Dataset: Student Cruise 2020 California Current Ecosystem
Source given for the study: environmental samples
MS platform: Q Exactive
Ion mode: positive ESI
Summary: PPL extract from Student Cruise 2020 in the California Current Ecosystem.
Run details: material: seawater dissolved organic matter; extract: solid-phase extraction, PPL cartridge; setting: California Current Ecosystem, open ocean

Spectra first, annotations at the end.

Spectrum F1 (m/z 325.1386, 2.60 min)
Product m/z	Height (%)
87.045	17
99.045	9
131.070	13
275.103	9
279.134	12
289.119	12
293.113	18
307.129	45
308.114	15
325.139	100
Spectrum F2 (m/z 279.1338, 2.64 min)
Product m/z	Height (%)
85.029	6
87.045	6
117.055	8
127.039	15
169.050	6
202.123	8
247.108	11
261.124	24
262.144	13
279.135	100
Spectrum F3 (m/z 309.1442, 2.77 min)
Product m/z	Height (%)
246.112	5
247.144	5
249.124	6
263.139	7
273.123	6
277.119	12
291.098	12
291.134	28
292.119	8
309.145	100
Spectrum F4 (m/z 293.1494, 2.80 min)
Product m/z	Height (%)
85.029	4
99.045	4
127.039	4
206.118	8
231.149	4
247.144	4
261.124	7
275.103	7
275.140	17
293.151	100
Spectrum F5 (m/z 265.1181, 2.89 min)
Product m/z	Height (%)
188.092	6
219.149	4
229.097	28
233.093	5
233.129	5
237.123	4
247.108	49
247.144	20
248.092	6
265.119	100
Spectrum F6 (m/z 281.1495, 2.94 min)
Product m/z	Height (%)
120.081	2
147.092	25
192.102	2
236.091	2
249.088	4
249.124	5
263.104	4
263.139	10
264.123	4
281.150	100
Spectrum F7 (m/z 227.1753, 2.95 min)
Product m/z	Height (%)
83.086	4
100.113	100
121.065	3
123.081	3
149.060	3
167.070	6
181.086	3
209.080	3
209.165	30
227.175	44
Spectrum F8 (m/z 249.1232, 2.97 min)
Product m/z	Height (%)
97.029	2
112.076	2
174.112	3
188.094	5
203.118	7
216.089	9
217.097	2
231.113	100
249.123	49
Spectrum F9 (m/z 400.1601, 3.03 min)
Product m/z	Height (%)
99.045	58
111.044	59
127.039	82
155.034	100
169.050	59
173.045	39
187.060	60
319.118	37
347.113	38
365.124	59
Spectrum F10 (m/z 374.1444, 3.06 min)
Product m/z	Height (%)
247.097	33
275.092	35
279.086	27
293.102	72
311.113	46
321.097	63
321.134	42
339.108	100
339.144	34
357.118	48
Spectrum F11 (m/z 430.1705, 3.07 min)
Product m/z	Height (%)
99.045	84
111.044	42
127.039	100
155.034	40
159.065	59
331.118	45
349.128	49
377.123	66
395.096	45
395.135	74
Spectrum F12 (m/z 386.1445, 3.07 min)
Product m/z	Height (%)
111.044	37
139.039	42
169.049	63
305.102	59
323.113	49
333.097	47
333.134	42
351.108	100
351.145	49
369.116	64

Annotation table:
F1 (325.1386): Composition C15H21N2O6+; not identified further.
Peak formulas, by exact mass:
  87.045 C4H7O2+
  99.045 C5H7O2+
  131.070 C6H11O3+ (loss of C9H10N2O3)
  275.103 C14H15N2O4+ (loss of CH6O2)
  279.134 C14H19N2O4+ (loss of CH2O2)
  289.119 C15H17N2O4+ (loss of 2 H2O)
  293.113 C14H17N2O5+ (loss of CH4O)
  307.129 C15H19N2O5+ (loss of H2O)
  308.114 C15H18NO6+ (loss of NH3)
  325.139 C15H21N2O6+ precursor
F2 (279.1338): Composition C14H19N2O4+; not identified further.
Peak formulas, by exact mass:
  85.029 C4H5O2+ (loss of C10H14N2O2)
  87.045 C4H7O2+ (loss of C10H12N2O2)
  117.055 C5H9O3+ (loss of C9H10N2O)
  127.039 C6H7O3+ (loss of C8H12N2O)
  169.050 C8H9O4+ (loss of C6H10N2)
  202.123 C13H16NO+ (loss of CH3NO3)
  247.108 C13H15N2O3+ (loss of CH4O)
  261.124 C14H17N2O3+ (loss of H2O)
  279.135 C14H19N2O4+ precursor
F3 (309.1442): Composition C15H21N2O5+; not identified further.
Peak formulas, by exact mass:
  249.124 C13H17N2O3+ (loss of C2H4O2)
  263.139 C14H19N2O3+ (loss of CH2O2)
  277.119 C14H17N2O4+ (loss of CH4O)
  291.134 C15H19N2O4+ (loss of H2O)
  292.119 C15H18NO5+ (loss of NH3)
  309.145 C15H21N2O5+ precursor
F4 (293.1494): Composition C15H21N2O4+; not identified further.
Peak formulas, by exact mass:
  85.029 C4H5O2+
  99.045 C5H7O2+ (loss of C10H14N2O2)
  127.039 C6H7O3+ (loss of C9H14N2O)
  206.118 C12H16NO2+ (loss of C3H5NO2)
  231.149 C14H19N2O+ (loss of CH2O3)
  247.144 C14H19N2O2+ (loss of CH2O2)
  261.124 C14H17N2O3+ (loss of CH4O)
  275.140 C15H19N2O3+ (loss of H2O)
  293.151 C15H21N2O4+ precursor
F5 (265.1181): Composition C13H17N2O4+; not identified further.
Peak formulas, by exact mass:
  188.092 C8H14NO4+ (loss of C5H3N)
  229.097 C13H13N2O2+ (loss of 2 H2O)
  233.093 C12H13N2O3+ (loss of CH4O)
  237.123 C12H17N2O3+ (loss of CO)
  247.108 C13H15N2O3+ (loss of H2O)
  248.092 C13H14NO4+ (loss of NH3)
  265.119 C13H17N2O4+ precursor
F6 (281.1495): Composition C14H21N2O4+; not identified further.
Peak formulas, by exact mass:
  120.081 C8H10N+ (loss of C6H11NO4)
  147.092 C9H11N2+ (loss of C5H10O4)
  192.102 C11H14NO2+ (loss of C3H7NO2)
  249.124 C13H17N2O3+ (loss of CH4O)
  263.139 C14H19N2O3+ (loss of H2O)
  264.123 C14H18NO4+ (loss of NH3)
  281.150 C14H21N2O4+ precursor
F7 (227.1753): Composition C12H23N2O2+; not identified further.
Peak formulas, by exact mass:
  83.086 C6H11+ (loss of C6H12N2O2)
  100.113 C6H14N+ (loss of C6H9NO2)
  209.165 C12H21N2O+ (loss of H2O)
  227.175 C12H23N2O2+ precursor
F8 (249.1232): Composition C13H17N2O3+; not identified further.
Peak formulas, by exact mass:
  203.118 C12H15N2O+ (loss of CH2O2)
  231.113 C13H15N2O2+ (loss of H2O)
  249.123 C13H17N2O3+ precursor
F9 (400.1601): C18H26NO9+; most likely C18H22O9 as [M+NH4]+. No structure assigned.
Peak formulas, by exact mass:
  99.045 C5H7O2+
  111.044 C6H7O2+
  127.039 C6H7O3+
  155.034 C7H7O4+
  169.050 C8H9O4+
  173.045 C7H9O5+
  187.060 C8H11O5+
  319.118 C17H19O6+ (loss of CH7NO3)
  347.113 C18H19O7+ (loss of 2 H2O + NH3)
  365.124 C18H21O8+ (loss of H2O + NH3)
F10 (374.1444): Composition C16H24NO9+; not identified further.
Peak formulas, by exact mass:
  247.097 C14H15O4+ (loss of C2H9NO5)
  275.092 C15H15O5+ (loss of CH9NO4)
  279.086 C14H15O6+ (loss of C2H9NO3)
  293.102 C15H17O6+ (loss of CH7NO3)
  311.113 C15H19O7+ (loss of CH5NO2)
  321.097 C16H17O7+ (loss of 2 H2O + NH3)
  339.108 C16H19O8+ (loss of H2O + NH3)
  357.118 C16H21O9+ (loss of NH3)
F11 (430.1705): C19H28NO10+; most likely C19H24O10 as [M+NH4]+. No structure assigned.
Peak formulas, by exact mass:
  99.045 C5H7O2+
  111.044 C6H7O2+
  127.039 C6H7O3+
  155.034 C7H7O4+
  159.065 C7H11O4+
  331.118 C18H19O6+ (loss of CH9NO4)
  349.128 C18H21O7+ (loss of CH7NO3)
  377.123 C19H21O8+ (loss of 2 H2O + NH3)
  395.135 C19H23O9+ (loss of H2O + NH3)
F12 (386.1445): C17H24NO9+; most likely C17H20O9 as [M+NH4]+. No structure assigned.
Peak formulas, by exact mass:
  111.044 C6H7O2+
  139.039 C7H7O3+
  169.049 C8H9O4+
  305.102 C16H17O6+ (loss of CH7NO3)
  323.113 C16H19O7+ (loss of CH5NO2)
  333.097 C17H17O7+ (loss of 2 H2O + NH3)
  351.108 C17H19O8+ (loss of H2O + NH3)
